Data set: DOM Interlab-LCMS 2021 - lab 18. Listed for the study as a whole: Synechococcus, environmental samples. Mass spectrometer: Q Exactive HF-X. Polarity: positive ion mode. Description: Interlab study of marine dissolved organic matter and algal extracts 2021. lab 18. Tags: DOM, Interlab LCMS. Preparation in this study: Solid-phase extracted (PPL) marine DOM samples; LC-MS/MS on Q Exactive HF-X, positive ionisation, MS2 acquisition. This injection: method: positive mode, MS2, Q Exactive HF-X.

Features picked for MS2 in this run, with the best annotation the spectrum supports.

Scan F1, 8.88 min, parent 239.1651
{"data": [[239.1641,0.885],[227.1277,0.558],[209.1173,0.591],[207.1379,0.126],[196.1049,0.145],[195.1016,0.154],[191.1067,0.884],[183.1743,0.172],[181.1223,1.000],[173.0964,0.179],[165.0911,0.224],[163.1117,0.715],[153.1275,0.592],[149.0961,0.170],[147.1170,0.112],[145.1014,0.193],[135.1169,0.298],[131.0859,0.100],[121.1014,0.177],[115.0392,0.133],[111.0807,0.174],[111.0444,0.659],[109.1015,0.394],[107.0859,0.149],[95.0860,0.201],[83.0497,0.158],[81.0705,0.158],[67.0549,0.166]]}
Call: Fragments: 191.1067 C12H15O2+, 181.1223 C11H17O2+, 163.1117 C11H15O+, 111.0444 C6H7O2+. Ion formula probably C14H23O3+.

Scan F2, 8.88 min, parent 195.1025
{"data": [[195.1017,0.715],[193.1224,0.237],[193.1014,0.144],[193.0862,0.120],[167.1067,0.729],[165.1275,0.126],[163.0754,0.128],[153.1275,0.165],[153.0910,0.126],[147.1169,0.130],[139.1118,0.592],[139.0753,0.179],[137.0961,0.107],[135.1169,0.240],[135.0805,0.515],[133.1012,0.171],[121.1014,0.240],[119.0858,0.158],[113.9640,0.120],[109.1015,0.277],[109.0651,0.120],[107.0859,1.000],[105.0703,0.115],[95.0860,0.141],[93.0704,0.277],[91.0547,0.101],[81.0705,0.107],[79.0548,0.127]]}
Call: Fragments: 167.1067 C10H15O2+, 139.1118 C9H15O+, 135.0805 C9H11O+, 109.1015 C8H13+, 107.0859 C8H11+, 93.0704 C7H9+. Ion formula C11H15O3+; adduct and structure open. Co-elutes with F1, which gives this ion as a fragment: possibly formed in the source.

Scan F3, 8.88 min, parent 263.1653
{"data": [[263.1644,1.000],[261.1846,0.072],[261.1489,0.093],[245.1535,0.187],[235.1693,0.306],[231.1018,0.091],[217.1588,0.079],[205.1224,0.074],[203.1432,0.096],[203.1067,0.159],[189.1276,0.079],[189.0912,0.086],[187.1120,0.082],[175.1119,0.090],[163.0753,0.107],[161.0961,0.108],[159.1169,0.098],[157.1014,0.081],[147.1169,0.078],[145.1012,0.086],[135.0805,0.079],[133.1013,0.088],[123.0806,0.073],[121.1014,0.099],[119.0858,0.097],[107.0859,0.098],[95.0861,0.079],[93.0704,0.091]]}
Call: Peaks explained: 245.1535 C16H21O2+, 235.1693 C15H23O2+, 203.1067 C13H15O2+. Ion formula C16H23O3+; adduct and structure open.
